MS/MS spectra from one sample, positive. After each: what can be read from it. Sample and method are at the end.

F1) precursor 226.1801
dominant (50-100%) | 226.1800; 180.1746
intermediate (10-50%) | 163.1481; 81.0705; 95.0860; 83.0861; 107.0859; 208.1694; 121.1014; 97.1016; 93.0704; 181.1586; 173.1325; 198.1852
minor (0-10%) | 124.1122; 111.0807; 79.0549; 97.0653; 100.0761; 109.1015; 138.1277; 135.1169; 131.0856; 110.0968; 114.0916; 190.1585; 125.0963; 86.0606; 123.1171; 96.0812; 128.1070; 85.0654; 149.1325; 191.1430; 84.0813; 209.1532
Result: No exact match. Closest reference: Brassylic acid, O=C(O)CCCCCCCCCCCC(=O)O ([M+H-H2O]+ 227.1642), shifted by -0.9840 (+HN -O). (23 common, 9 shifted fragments) Ion formula C13H24NO2+. Most simply O replaced by NH (such as acid to amide), position undetermined. The formula is firmer than the structure. Retention time: 7.4 min.
Assigned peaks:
  226.1800 precursor
  209.1532 C13H21O2+ loss of NH3
  208.1694 C13H22NO+ loss of H2O
  191.1430 C13H19O+ loss of H2O + NH3
  190.1585 C13H20N+ loss of 2 H2O
  181.1586 C12H21O+ loss of CH3NO
  180.1746 C12H22N+ loss of CH2O2
  173.1325 C13H17+ loss of 2 H2O + NH3
  163.1481 C12H19+ loss of CH5NO2
  149.1325 C11H17+ loss of C2H7NO2
  138.1277 C9H16N+ loss of C4H8O2
  135.1169 C10H15+ loss of C3H9NO2
  131.0856 C10H11+ loss of C3H13NO2
  128.1070 C7H14NO+ loss of C6H10O
  125.0963 C8H13O+ loss of C5H11NO
  124.1122 C8H14N+ loss of C5H10O2
  123.1171 C9H15+ loss of C4H9NO2
  114.0916 C6H12NO+ loss of C7H12O
  111.0807 C7H11O+ loss of C6H13NO
  110.0968 C7H12N+ loss of C6H12O2
  109.1015 C8H13+ loss of C5H11NO2
  107.0859 C8H11+ loss of C5H13NO2
  100.0761 C5H10NO+ loss of C8H14O
  97.1016 C7H13+ loss of C6H11NO2
  97.0653 C6H9O+ loss of C7H15NO
  96.0812 C6H10N+ loss of C7H14O2
  95.0860 C7H11+ loss of C6H13NO2
  93.0704 C7H9+ loss of C6H15NO2
  85.0654 C5H9O+ loss of C8H15NO
  84.0813 C5H10N+ loss of C8H14O2
  83.0861 C6H11+ loss of C7H13NO2
  81.0705 C6H9+ loss of C7H15NO2
  79.0549 C6H7+ loss of C7H17NO2

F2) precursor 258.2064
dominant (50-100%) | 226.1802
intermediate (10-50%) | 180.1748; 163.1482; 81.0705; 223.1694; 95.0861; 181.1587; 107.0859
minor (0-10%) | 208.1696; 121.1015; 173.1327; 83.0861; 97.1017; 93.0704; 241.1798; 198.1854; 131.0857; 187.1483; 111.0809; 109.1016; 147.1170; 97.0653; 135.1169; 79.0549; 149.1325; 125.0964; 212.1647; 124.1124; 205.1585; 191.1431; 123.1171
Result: Composition C14H28NO3+; not identified further. Class: Fatty Acyls. (p = 1.00). Retention time: 9.0 min.
Assigned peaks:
  241.1798 C14H25O3+ loss of NH3
  226.1802 C13H24NO2+ loss of CH4O
  223.1694 C14H23O2+ loss of H2O + NH3
  208.1696 C13H22NO+ loss of CH6O2
  198.1854 C12H24NO+ loss of C2H4O2
  187.1483 C14H19+ loss of H9NO3
  181.1587 C12H21O+ loss of C2H7NO2
  180.1748 C12H22N+ loss of C2H6O3
  173.1327 C13H17+ loss of CH11NO3
  163.1482 C12H19+ loss of C2H9NO3
  131.0857 C10H11+ loss of C4H17NO3
  107.0859 C8H11+ loss of C6H17NO3
  97.1017 C7H13+ loss of C7H15NO3
  95.0861 C7H11+ loss of C7H17NO3
  93.0704 C7H9+ loss of C7H19NO3
  83.0861 C6H11+ loss of C8H17NO3
  81.0705 C6H9+ loss of C8H19NO3

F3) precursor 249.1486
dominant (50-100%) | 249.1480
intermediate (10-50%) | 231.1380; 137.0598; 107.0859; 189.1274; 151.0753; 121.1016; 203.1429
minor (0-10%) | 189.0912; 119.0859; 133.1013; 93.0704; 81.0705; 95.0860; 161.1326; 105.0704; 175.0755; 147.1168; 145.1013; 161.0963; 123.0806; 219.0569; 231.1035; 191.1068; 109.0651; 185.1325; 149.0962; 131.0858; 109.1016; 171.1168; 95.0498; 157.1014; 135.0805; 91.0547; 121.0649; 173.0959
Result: Composition C15H21O3+; not identified further. (p = 1.00). Retention time: 7.7 min.
Assigned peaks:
  249.1480 precursor
  231.1380 C15H19O2+ loss of H2O
  203.1429 C14H19O+ loss of CH2O2
  191.1068 C12H15O2+ loss of C3H6O
  189.1274 C13H17O+ loss of C2H4O2
  189.0912 C12H13O2+ loss of C3H8O
  185.1325 C14H17+ loss of CH2O2 + H2O
  175.0755 C11H11O2+ loss of C4H10O
  173.0959 C12H13O+ loss of C3H8O2
  171.1168 C13H15+ loss of C2H6O3
  161.1326 C12H17+ loss of C3H4O3
  161.0963 C11H13O+ loss of C4H8O2
  157.1014 C12H13+ loss of C3H8O3
  151.0753 C9H11O2+ loss of C6H10O
  149.0962 C10H13O+ loss of C5H8O2
  147.1168 C11H15+ loss of C4H6O3
  145.1013 C11H13+ loss of C4H8O3
  137.0598 C8H9O2+ loss of C7H12O
  131.0858 C10H11+ loss of C5H10O3
  121.0649 C8H9O+ loss of C7H12O2
  119.0859 C9H11+ loss of C6H10O3
  109.1016 C8H13+ loss of C7H8O3
  109.0651 C7H9O+ loss of C8H12O2
  107.0859 C8H11+ loss of C7H10O3
  105.0704 C8H9+ loss of C7H12O3
  95.0860 C7H11+ loss of C8H10O3
  95.0498 C6H7O+ loss of C9H14O2
  93.0704 C7H9+ loss of C8H12O3
  91.0547 C7H7+ loss of C8H14O3
  81.0705 C6H9+ loss of C9H12O3

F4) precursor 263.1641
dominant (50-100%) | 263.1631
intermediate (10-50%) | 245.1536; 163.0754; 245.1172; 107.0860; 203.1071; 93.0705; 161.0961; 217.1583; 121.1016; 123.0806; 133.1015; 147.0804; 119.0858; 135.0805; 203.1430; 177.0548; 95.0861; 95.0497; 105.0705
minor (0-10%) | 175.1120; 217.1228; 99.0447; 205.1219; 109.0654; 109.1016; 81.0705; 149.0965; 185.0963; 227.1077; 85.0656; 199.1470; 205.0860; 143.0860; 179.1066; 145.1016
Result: Composition C16H23O3+; not identified further. (p = 1.00). Retention time: 7.4 min.
Assigned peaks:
  263.1631 precursor
  245.1536 C16H21O2+ loss of H2O
  217.1583 C15H21O+ loss of CH2O2
  217.1228 C14H17O2+ loss of C2H6O
  205.1219 C13H17O2+ loss of C3H6O
  205.0860 C12H13O3+ loss of C4H10
  203.1430 C14H19O+ loss of C2H4O2
  203.1071 C13H15O2+ loss of C3H8O
  185.0963 C13H13O+ loss of C3H10O2
  179.1066 C11H15O2+ loss of C5H8O
  177.0548 C10H9O3+ loss of C6H14
  175.1120 C12H15O+ loss of C4H8O2
  163.0754 C10H11O2+ loss of C6H12O
  161.0961 C11H13O+ loss of C5H10O2
  149.0965 C10H13O+ loss of C6H10O2
  147.0804 C10H11O+ loss of C6H12O2
  145.1016 C11H13+ loss of C5H10O3
  143.0860 C11H11+ loss of C5H12O3
  119.0858 C9H11+ loss of C7H12O3
  109.1016 C8H13+ loss of C8H10O3
  109.0654 C7H9O+ loss of C9H14O2
  107.0860 C8H11+ loss of C8H12O3
  105.0705 C8H9+ loss of C8H14O3
  99.0447 C5H7O2+ loss of C11H16O
  95.0861 C7H11+ loss of C9H12O3
  95.0497 C6H7O+ loss of C10H16O2
  93.0705 C7H9+ loss of C9H14O3
  85.0656 C5H9O+ loss of C11H14O2
  81.0705 C6H9+ loss of C10H14O3

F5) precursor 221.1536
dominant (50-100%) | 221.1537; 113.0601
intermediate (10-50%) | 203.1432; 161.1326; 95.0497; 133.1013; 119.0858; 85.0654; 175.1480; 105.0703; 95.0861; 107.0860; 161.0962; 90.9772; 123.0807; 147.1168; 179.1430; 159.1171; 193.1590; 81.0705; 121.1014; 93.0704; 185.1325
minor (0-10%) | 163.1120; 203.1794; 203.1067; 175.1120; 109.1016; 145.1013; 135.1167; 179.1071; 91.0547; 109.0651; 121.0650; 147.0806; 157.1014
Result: Composition C14H21O2+; not identified further. (p = 1.00). Retention time: 8.1 min.
Assigned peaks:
  221.1537 precursor
  203.1432 C14H19O+ loss of H2O
  193.1590 C13H21O+ loss of CO
  185.1325 C14H17+ loss of 2 H2O
  179.1430 C12H19O+ loss of C2H2O
  179.1071 C11H15O2+ loss of C3H6
  175.1480 C13H19+ loss of CH2O2
  175.1120 C12H15O+ loss of C2H6O
  163.1120 C11H15O+ loss of C3H6O
  161.1326 C12H17+ loss of C2H4O2
  161.0962 C11H13O+ loss of C3H8O
  159.1171 C12H15+ loss of C2H6O2
  157.1014 C12H13+ loss of C2H8O2
  147.1168 C11H15+ loss of C3H6O2
  147.0806 C10H11O+ loss of C4H10O
  145.1013 C11H13+ loss of C3H8O2
  135.1167 C10H15+ loss of C4H6O2
  121.0650 C8H9O+ loss of C6H12O
  119.0858 C9H11+ loss of C5H10O2
  113.0601 C6H9O2+ loss of C8H12
  109.1016 C8H13+ loss of C6H8O2
  109.0651 C7H9O+ loss of C7H12O
  107.0860 C8H11+ loss of C6H10O2
  105.0703 C8H9+ loss of C6H12O2
  95.0861 C7H11+ loss of C7H10O2
  95.0497 C6H7O+ loss of C8H14O
  93.0704 C7H9+ loss of C7H12O2
  91.0547 C7H7+ loss of C7H14O2
  85.0654 C5H9O+ loss of C9H12O
  81.0705 C6H9+ loss of C8H12O2

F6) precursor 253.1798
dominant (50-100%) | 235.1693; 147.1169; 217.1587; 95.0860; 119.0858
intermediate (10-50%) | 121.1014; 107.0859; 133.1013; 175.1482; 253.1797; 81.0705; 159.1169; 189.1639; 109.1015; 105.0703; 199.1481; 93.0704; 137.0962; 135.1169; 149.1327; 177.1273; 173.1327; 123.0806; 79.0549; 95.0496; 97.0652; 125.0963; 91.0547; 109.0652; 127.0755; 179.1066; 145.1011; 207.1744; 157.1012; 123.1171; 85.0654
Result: Ion C15H25O3+, likely [M+H]+ of C15H24O3; structure open. (p = 0.87). Retention time: 8.6 min.
Assigned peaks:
  253.1797 precursor
  235.1693 C15H23O2+ loss of H2O
  217.1587 C15H21O+ loss of 2 H2O
  207.1744 C14H23O+ loss of CH2O2
  199.1481 C15H19+ loss of 3 H2O
  189.1639 C14H21+ loss of CH2O2 + H2O
  179.1066 C11H15O2+ loss of C4H10O
  177.1273 C12H17O+ loss of C3H8O2
  175.1482 C13H19+ loss of C2H6O3
  173.1327 C13H17+ loss of C2H8O3
  159.1169 C12H15+ loss of C3H10O3
  157.1012 C12H13+ loss of C3H12O3
  149.1327 C11H17+ loss of C4H8O3
  147.1169 C11H15+ loss of C4H10O3
  137.0962 C9H13O+ loss of C6H12O2
  135.1169 C10H15+ loss of C5H10O3
  127.0755 C7H11O2+ loss of C8H14O
  125.0963 C8H13O+ loss of C7H12O2
  123.1171 C9H15+ loss of C6H10O3
  119.0858 C9H11+ loss of C6H14O3
  109.1015 C8H13+ loss of C7H12O3
  109.0652 C7H9O+ loss of C8H16O2
  107.0859 C8H11+ loss of C7H14O3
  105.0703 C8H9+ loss of C7H16O3
  97.0652 C6H9O+ loss of C9H16O2
  95.0860 C7H11+ loss of C8H14O3
  95.0496 C6H7O+ loss of C9H18O2
  93.0704 C7H9+ loss of C8H16O3
  91.0547 C7H7+ loss of C8H18O3
  85.0654 C5H9O+ loss of C10H16O2
  81.0705 C6H9+ loss of C9H16O3
  79.0549 C6H7+ loss of C9H18O3
Chance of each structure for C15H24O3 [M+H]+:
  7-methylidene-10-oxo-4-propan-2-ylundec-5-enoic acid, C=C(C=CC(CCC(=O)O)C(C)C)CCC(C)=O (0.07)
  tricinonoic acid, C=C(C=CC(CCC(C)=O)C(C)C)CCC(=O)O (0.04)
  none of these (0.89)

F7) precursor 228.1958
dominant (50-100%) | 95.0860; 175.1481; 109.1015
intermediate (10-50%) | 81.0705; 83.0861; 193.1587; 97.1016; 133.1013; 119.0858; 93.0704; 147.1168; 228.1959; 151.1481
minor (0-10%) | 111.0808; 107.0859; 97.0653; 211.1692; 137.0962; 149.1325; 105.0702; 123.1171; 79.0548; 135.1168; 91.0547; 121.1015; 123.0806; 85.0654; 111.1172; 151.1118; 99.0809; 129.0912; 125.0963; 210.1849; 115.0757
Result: Composition C13H26NO2+; not identified further. Class: Fatty Acyls. (p = 1.00). Retention time: 8.1 min.
Assigned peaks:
  228.1959 precursor
  211.1692 C13H23O2+ loss of NH3
  193.1587 C13H21O+ loss of H2O + NH3
  175.1481 C13H19+ loss of 2 H2O + NH3
  151.1481 C11H19+ loss of C2H7NO2
  149.1325 C11H17+ loss of C2H9NO2
  147.1168 C11H15+ loss of C2H11NO2
  135.1168 C10H15+ loss of C3H11NO2
  123.1171 C9H15+ loss of C4H11NO2
  119.0858 C9H11+ loss of C4H15NO2
  111.1172 C8H15+ loss of C5H11NO2
  111.0808 C7H11O+ loss of C6H15NO
  109.1015 C8H13+ loss of C5H13NO2
  107.0859 C8H11+ loss of C5H15NO2
  105.0702 C8H9+ loss of C5H17NO2
  97.1016 C7H13+ loss of C6H13NO2
  97.0653 C6H9O+ loss of C7H17NO
  95.0860 C7H11+ loss of C6H15NO2
  93.0704 C7H9+ loss of C6H17NO2
  91.0547 C7H7+ loss of C6H19NO2
  85.0654 C5H9O+ loss of C8H17NO
  83.0861 C6H11+ loss of C7H15NO2
  81.0705 C6H9+ loss of C7H17NO2
  79.0548 C6H7+ loss of C7H19NO2

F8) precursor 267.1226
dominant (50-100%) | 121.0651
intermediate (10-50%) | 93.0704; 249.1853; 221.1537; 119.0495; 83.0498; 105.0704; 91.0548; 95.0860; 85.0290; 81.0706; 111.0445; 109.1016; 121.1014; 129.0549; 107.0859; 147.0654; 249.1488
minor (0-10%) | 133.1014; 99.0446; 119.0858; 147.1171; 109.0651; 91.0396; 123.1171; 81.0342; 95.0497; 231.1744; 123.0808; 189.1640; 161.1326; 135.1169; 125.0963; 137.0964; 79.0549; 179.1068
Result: Composition C14H19O5+; not identified further. (p = 0.97). Retention time: 8.9 min.
Assigned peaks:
  179.1068 C11H15O2+ loss of C3H4O3
  161.1326 C12H17+ loss of C2H2O5
  147.1171 C11H15+ loss of C3H4O5
  147.0654 C6H11O4+ loss of C8H8O
  137.0964 C9H13O+ loss of C5H6O4
  135.1169 C10H15+ loss of C4H4O5
  129.0549 C6H9O3+ loss of C8H10O2
  125.0963 C8H13O+ loss of C6H6O4
  123.1171 C9H15+ loss of C5H4O5
  121.0651 C8H9O+ loss of C6H10O4
  119.0858 C9H11+ loss of C5H8O5
  119.0495 C8H7O+ loss of C6H12O4
  111.0445 C6H7O2+ loss of C8H12O3
  109.1016 C8H13+ loss of C6H6O5
  109.0651 C7H9O+ loss of C7H10O4
  107.0859 C8H11+ loss of C6H8O5
  105.0704 C8H9+ loss of C6H10O5
  99.0446 C5H7O2+ loss of C9H12O3
  95.0860 C7H11+ loss of C7H8O5
  95.0497 C6H7O+ loss of C8H12O4
  93.0704 C7H9+ loss of C7H10O5
  91.0548 C7H7+ loss of C7H12O5
  91.0396 C3H7O3+ loss of C11H12O2
  85.0290 C4H5O2+ loss of C10H14O3
  83.0498 C5H7O+ loss of C9H12O4
  81.0706 C6H9+ loss of C8H10O5
  81.0342 C5H5O+ loss of C9H14O4
  79.0549 C6H7+ loss of C8H12O5

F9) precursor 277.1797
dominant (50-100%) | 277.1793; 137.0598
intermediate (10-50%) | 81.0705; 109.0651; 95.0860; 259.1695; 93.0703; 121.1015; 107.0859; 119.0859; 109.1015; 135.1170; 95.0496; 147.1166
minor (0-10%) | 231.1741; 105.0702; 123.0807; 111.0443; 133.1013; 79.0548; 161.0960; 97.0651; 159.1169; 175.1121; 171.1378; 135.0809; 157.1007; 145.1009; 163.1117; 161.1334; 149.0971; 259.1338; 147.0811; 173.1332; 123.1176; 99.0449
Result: Composition C17H25O3+; not identified further. (p = 1.00). Retention time: 8.8 min.
Assigned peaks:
  277.1793 precursor
  259.1695 C17H23O2+ loss of H2O
  231.1741 C16H23O+ loss of CH2O2
  175.1121 C12H15O+ loss of C5H10O2
  173.1332 C13H17+ loss of C4H8O3
  171.1378 C10H19O2+ loss of C7H6O
  163.1117 C11H15O+ loss of C6H10O2
  161.1334 C12H17+ loss of C5H8O3
  161.0960 C11H13O+ loss of C6H12O2
  159.1169 C12H15+ loss of C5H10O3
  157.1007 C12H13+ loss of C5H12O3
  149.0971 C10H13O+ loss of C7H12O2
  147.1166 C11H15+ loss of C6H10O3
  147.0811 C10H11O+ loss of C7H14O2
  145.1009 C11H13+ loss of C6H12O3
  137.0598 C8H9O2+ loss of C9H16O
  135.1170 C10H15+ loss of C7H10O3
  123.1176 C9H15+ loss of C8H10O3
  119.0859 C9H11+ loss of C8H14O3
  111.0443 C6H7O2+ loss of C11H18O
  109.1015 C8H13+ loss of C9H12O3
  109.0651 C7H9O+ loss of C10H16O2
  107.0859 C8H11+ loss of C9H14O3
  105.0702 C8H9+ loss of C9H16O3
  99.0449 C5H7O2+ loss of C12H18O
  97.0651 C6H9O+ loss of C11H16O2
  95.0860 C7H11+ loss of C10H14O3
  95.0496 C6H7O+ loss of C11H18O2
  93.0703 C7H9+ loss of C10H16O3
  81.0705 C6H9+ loss of C11H16O3
  79.0548 C6H7+ loss of C11H18O3

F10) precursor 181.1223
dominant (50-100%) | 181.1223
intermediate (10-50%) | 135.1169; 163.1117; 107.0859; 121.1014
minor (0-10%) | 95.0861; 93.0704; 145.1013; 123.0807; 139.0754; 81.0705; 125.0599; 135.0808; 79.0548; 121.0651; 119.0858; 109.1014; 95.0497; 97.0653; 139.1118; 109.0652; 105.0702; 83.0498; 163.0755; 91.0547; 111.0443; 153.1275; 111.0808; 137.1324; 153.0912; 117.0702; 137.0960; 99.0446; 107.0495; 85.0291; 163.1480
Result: Level 2: Dihydroactinidiolide | C11H16O2 | [M+H]+ | CC1(C)CCCC2(C)OC(=O)C=C12. (Organoheterocyclic compounds > Benzofurans). Retention time: 7.7 min.
Assigned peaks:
  181.1223 precursor
  163.1117 C11H15O+ loss of H2O
  153.1275 C10H17O+ loss of CO
  145.1013 C11H13+ loss of 2 H2O
  139.0754 C8H11O2+ loss of C3H6
  137.1324 C10H17+ loss of CO2
  135.1169 C10H15+ loss of CH2O2
  125.0599 C7H9O2+ loss of C4H8
  121.0651 C8H9O+ loss of C3H8O
  119.0858 C9H11+ loss of C2H6O2
  111.0443 C6H7O2+ loss of C5H10
  109.1014 C8H13+ loss of C3H4O2
  107.0859 C8H11+ loss of C3H6O2
  107.0495 C7H7O+ loss of C4H10O
  105.0702 C8H9+ loss of C3H8O2
  97.0653 C6H9O+ loss of C5H8O
  95.0861 C7H11+ loss of C4H6O2
  93.0704 C7H9+ loss of C4H8O2
  91.0547 C7H7+ loss of C4H10O2
  81.0705 C6H9+ loss of C5H8O2
  79.0548 C6H7+ loss of C5H10O2

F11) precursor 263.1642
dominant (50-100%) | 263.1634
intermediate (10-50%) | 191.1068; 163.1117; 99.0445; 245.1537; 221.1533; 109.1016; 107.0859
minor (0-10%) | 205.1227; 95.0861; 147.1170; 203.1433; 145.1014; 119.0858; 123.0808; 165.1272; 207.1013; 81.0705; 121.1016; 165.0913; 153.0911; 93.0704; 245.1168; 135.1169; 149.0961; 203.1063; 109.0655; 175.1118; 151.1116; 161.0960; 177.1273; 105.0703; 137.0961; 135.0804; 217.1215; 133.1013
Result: Composition C16H23O3+; not identified further. (p = 1.00). Retention time: 8.5 min.
Assigned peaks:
  263.1634 precursor
  245.1537 C16H21O2+ loss of H2O
  221.1533 C14H21O2+ loss of C2H2O
  207.1013 C12H15O3+ loss of C4H8
  205.1227 C13H17O2+ loss of C3H6O
  203.1433 C14H19O+ loss of C2H4O2
  203.1063 C13H15O2+ loss of C3H8O
  191.1068 C12H15O2+ loss of C4H8O
  177.1273 C12H17O+ loss of C4H6O2
  175.1118 C12H15O+ loss of C4H8O2
  165.1272 C11H17O+ loss of C5H6O2
  165.0913 C10H13O2+ loss of C6H10O
  163.1117 C11H15O+ loss of C5H8O2
  161.0960 C11H13O+ loss of C5H10O2
  153.0911 C9H13O2+ loss of C7H10O
  151.1116 C10H15O+ loss of C6H8O2
  149.0961 C10H13O+ loss of C6H10O2
  147.1170 C11H15+ loss of C5H8O3
  145.1014 C11H13+ loss of C5H10O3
  137.0961 C9H13O+ loss of C7H10O2
  135.1169 C10H15+ loss of C6H8O3
  119.0858 C9H11+ loss of C7H12O3
  109.1016 C8H13+ loss of C8H10O3
  109.0655 C7H9O+ loss of C9H14O2
  107.0859 C8H11+ loss of C8H12O3
  105.0703 C8H9+ loss of C8H14O3
  99.0445 C5H7O2+ loss of C11H16O
  95.0861 C7H11+ loss of C9H12O3
  93.0704 C7H9+ loss of C9H14O3
  81.0705 C6H9+ loss of C10H14O3

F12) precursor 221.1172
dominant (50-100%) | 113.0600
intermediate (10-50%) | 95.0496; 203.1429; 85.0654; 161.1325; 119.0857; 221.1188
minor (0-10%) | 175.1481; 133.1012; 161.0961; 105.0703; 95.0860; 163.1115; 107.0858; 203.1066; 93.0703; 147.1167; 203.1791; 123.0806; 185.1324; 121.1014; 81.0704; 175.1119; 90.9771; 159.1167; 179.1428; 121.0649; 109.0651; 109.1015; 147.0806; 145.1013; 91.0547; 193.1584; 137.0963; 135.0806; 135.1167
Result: Composition C13H17O3+; not identified further. (p = 1.00). Retention time: 8.0 min.
Assigned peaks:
  221.1188 precursor
  203.1066 C13H15O2+ loss of H2O
  175.1119 C12H15O+ loss of CH2O2
  163.1115 C11H15O+ loss of C2H2O2
  161.0961 C11H13O+ loss of C2H4O2
  159.1167 C12H15+ loss of CH2O3
  147.1167 C11H15+ loss of C2H2O3
  121.0649 C8H9O+ loss of C5H8O2
  119.0857 C9H11+ loss of C4H6O3
  113.0600 C6H9O2+ loss of C7H8O
  109.0651 C7H9O+ loss of C6H8O2
  107.0858 C8H11+ loss of C5H6O3
  105.0703 C8H9+ loss of C5H8O3
  95.0860 C7H11+ loss of C6H6O3
  95.0496 C6H7O+ loss of C7H10O2
  93.0703 C7H9+ loss of C6H8O3
  85.0654 C5H9O+ loss of C8H8O2
  81.0704 C6H9+ loss of C7H8O3

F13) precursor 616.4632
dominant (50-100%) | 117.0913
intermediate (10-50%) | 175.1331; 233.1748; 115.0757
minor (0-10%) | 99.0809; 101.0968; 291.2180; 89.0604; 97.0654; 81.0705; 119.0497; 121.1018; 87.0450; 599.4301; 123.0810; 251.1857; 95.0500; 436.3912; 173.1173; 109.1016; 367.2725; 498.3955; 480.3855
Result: [M+NH4]+ of C30H62O11: PPG (10), CC(O)COC(C)COC(C)COC(C)COC(C)COC(C)COC(C)COC(C)COC(C)COC(C)CO, or an isomer much like it. Class: Organooxygen compounds. (p = 0.93). Retention time: 9.1 min.
Assigned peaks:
  233.1748 C12H25O4+
  175.1331 C9H19O3+
  117.0913 C6H13O2+
  115.0757 C6H11O2+
  99.0809 C6H11O+
Chance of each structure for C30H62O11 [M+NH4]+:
  PPG (10), CC(O)COC(C)COC(C)COC(C)COC(C)COC(C)COC(C)COC(C)COC(C)COC(C)CO (0.47)
  CC(O)COC(C)COC(C)COC(C)COC(C)COCC(C)OCC(C)OCC(C)OCC(C)OCC(C)O (0.10)
  none of these (0.43)

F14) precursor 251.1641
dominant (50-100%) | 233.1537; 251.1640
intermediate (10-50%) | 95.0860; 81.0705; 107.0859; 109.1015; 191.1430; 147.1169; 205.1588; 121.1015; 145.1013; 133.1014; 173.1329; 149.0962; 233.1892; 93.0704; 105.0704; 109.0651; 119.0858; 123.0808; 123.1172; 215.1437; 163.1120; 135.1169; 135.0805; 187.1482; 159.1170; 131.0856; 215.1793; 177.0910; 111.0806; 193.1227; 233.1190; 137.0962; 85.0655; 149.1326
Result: Composition C15H23O3+; not identified further. (p = 1.00). Retention time: 9.0 min.
Assigned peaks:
  251.1640 precursor
  233.1537 C15H21O2+ loss of H2O
  215.1437 C15H19O+ loss of 2 H2O
  205.1588 C14H21O+ loss of CH2O2
  193.1227 C12H17O2+ loss of C3H6O
  191.1430 C13H19O+ loss of C2H4O2
  187.1482 C14H19+ loss of CH2O2 + H2O
  177.0910 C11H13O2+ loss of C4H10O
  173.1329 C13H17+ loss of C2H6O3
  163.1120 C11H15O+ loss of C4H8O2
  159.1170 C12H15+ loss of C3H8O3
  149.1326 C11H17+ loss of C4H6O3
  149.0962 C10H13O+ loss of C5H10O2
  147.1169 C11H15+ loss of C4H8O3
  145.1013 C11H13+ loss of C4H10O3
  137.0962 C9H13O+ loss of C6H10O2
  135.1169 C10H15+ loss of C5H8O3
  131.0856 C10H11+ loss of C5H12O3
  123.1172 C9H15+ loss of C6H8O3
  119.0858 C9H11+ loss of C6H12O3
  111.0806 C7H11O+ loss of C8H12O2
  109.1015 C8H13+ loss of C7H10O3
  109.0651 C7H9O+ loss of C8H14O2
  107.0859 C8H11+ loss of C7H12O3
  105.0704 C8H9+ loss of C7H14O3
  95.0860 C7H11+ loss of C8H12O3
  93.0704 C7H9+ loss of C8H14O3
  85.0655 C5H9O+ loss of C10H14O2
  81.0705 C6H9+ loss of C9H14O3

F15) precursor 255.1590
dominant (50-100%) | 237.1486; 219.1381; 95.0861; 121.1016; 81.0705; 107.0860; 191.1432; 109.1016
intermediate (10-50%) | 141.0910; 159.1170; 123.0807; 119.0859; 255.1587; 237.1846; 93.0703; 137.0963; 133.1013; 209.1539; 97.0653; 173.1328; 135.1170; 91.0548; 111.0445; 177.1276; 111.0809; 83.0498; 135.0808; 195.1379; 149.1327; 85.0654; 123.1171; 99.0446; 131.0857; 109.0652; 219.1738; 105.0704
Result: Composition C14H23O4+; not identified further. (p = 1.00). Retention time: 7.4 min.
Assigned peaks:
  255.1587 precursor
  237.1486 C14H21O3+ loss of H2O
  219.1381 C14H19O2+ loss of 2 H2O
  209.1539 C13H21O2+ loss of CH2O2
  195.1379 C12H19O2+ loss of C2H4O2
  191.1432 C13H19O+ loss of CH2O2 + H2O
  177.1276 C12H17O+ loss of C2H6O3
  173.1328 C13H17+ loss of CH6O4
  159.1170 C12H15+ loss of C2H8O4
  149.1327 C11H17+ loss of C3H6O4
  141.0910 C8H13O2+ loss of C6H10O2
  137.0963 C9H13O+ loss of C5H10O3
  135.1170 C10H15+ loss of C4H8O4
  131.0857 C10H11+ loss of C4H12O4
  123.1171 C9H15+ loss of C5H8O4
  119.0859 C9H11+ loss of C5H12O4
  111.0809 C7H11O+ loss of C7H12O3
  111.0445 C6H7O2+ loss of C8H16O2
  109.1016 C8H13+ loss of C6H10O4
  109.0652 C7H9O+ loss of C7H14O3
  107.0860 C8H11+ loss of C6H12O4
  105.0704 C8H9+ loss of C6H14O4
  99.0446 C5H7O2+ loss of C9H16O2
  97.0653 C6H9O+ loss of C8H14O3
  95.0861 C7H11+ loss of C7H12O4
  93.0703 C7H9+ loss of C7H14O4
  91.0548 C7H7+ loss of C7H16O4
  85.0654 C5H9O+ loss of C9H14O3
  83.0498 C5H7O+ loss of C9H16O3
  81.0705 C6H9+ loss of C8H14O4

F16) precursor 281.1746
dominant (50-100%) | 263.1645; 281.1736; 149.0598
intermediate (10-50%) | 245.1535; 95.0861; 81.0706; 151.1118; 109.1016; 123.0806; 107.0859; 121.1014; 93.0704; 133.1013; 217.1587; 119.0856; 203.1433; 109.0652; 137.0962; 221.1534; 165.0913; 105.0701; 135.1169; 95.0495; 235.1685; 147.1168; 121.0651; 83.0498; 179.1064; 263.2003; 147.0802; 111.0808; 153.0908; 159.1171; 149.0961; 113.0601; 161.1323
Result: Unassigned. Retention time: 7.9 min.

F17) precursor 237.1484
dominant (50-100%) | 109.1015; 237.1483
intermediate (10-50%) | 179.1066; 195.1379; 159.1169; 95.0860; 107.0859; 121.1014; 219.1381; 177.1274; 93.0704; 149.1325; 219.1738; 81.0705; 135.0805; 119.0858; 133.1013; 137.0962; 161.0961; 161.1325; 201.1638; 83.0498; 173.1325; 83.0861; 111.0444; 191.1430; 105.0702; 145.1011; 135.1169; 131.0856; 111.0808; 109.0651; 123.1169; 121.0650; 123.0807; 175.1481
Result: Composition C14H21O3+; not identified further. (p = 1.00). Retention time: 8.3 min.
Assigned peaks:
  237.1483 precursor
  219.1381 C14H19O2+ loss of H2O
  195.1379 C12H19O2+ loss of C2H2O
  191.1430 C13H19O+ loss of CH2O2
  179.1066 C11H15O2+ loss of C3H6O
  177.1274 C12H17O+ loss of C2H4O2
  175.1481 C13H19+ loss of CH2O3
  173.1325 C13H17+ loss of CH2O2 + H2O
  161.1325 C12H17+ loss of C2H4O3
  161.0961 C11H13O+ loss of C3H8O2
  159.1169 C12H15+ loss of C2H6O3
  149.1325 C11H17+ loss of C3H4O3
  145.1011 C11H13+ loss of C3H8O3
  137.0962 C9H13O+ loss of C5H8O2
  135.1169 C10H15+ loss of C4H6O3
  131.0856 C10H11+ loss of C4H10O3
  123.1169 C9H15+ loss of C5H6O3
  121.0650 C8H9O+ loss of C6H12O2
  119.0858 C9H11+ loss of C5H10O3
  111.0808 C7H11O+ loss of C7H10O2
  111.0444 C6H7O2+ loss of C8H14O
  109.1015 C8H13+ loss of C6H8O3
  109.0651 C7H9O+ loss of C7H12O2
  107.0859 C8H11+ loss of C6H10O3
  105.0702 C8H9+ loss of C6H12O3
  95.0860 C7H11+ loss of C7H10O3
  93.0704 C7H9+ loss of C7H12O3
  83.0861 C6H11+ loss of C8H10O3
  83.0498 C5H7O+ loss of C9H14O2
  81.0705 C6H9+ loss of C8H12O3

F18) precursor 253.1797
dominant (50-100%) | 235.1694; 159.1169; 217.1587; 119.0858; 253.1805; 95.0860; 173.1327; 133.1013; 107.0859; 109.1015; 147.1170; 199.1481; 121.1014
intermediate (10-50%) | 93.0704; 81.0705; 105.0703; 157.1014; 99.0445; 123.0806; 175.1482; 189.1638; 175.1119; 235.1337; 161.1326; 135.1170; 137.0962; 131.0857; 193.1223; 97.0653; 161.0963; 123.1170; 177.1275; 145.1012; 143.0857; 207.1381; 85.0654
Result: Ion C15H25O3+, likely [M+H]+ of C15H24O3; structure open. (p = 0.83). Retention time: 8.0 min.
Assigned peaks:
  253.1805 precursor
  235.1694 C15H23O2+ loss of H2O
  217.1587 C15H21O+ loss of 2 H2O
  207.1381 C13H19O2+ loss of C2H6O
  199.1481 C15H19+ loss of 3 H2O
  193.1223 C12H17O2+ loss of C3H8O
  189.1638 C14H21+ loss of CH2O2 + H2O
  177.1275 C12H17O+ loss of C3H8O2
  175.1482 C13H19+ loss of C2H6O3
  175.1119 C12H15O+ loss of C3H10O2
  173.1327 C13H17+ loss of C2H8O3
  161.1326 C12H17+ loss of C3H8O3
  159.1169 C12H15+ loss of C3H10O3
  157.1014 C12H13+ loss of C3H12O3
  147.1170 C11H15+ loss of C4H10O3
  137.0962 C9H13O+ loss of C6H12O2
  135.1170 C10H15+ loss of C5H10O3
  131.0857 C10H11+ loss of C5H14O3
  123.1170 C9H15+ loss of C6H10O3
  119.0858 C9H11+ loss of C6H14O3
  109.1015 C8H13+ loss of C7H12O3
  107.0859 C8H11+ loss of C7H14O3
  105.0703 C8H9+ loss of C7H16O3
  99.0445 C5H7O2+ loss of C10H18O
  97.0653 C6H9O+ loss of C9H16O2
  95.0860 C7H11+ loss of C8H14O3
  93.0704 C7H9+ loss of C8H16O3
  85.0654 C5H9O+ loss of C10H16O2
  81.0705 C6H9+ loss of C9H16O3

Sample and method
Study organism: Lingulodinium
MS platform: Q Exactive
Preparation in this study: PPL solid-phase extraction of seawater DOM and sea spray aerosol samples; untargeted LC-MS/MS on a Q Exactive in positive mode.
Sample: setting: coastal pier, red tide bloom; method: positive mode; material: sea spray aerosol (PPL extracted)
Project: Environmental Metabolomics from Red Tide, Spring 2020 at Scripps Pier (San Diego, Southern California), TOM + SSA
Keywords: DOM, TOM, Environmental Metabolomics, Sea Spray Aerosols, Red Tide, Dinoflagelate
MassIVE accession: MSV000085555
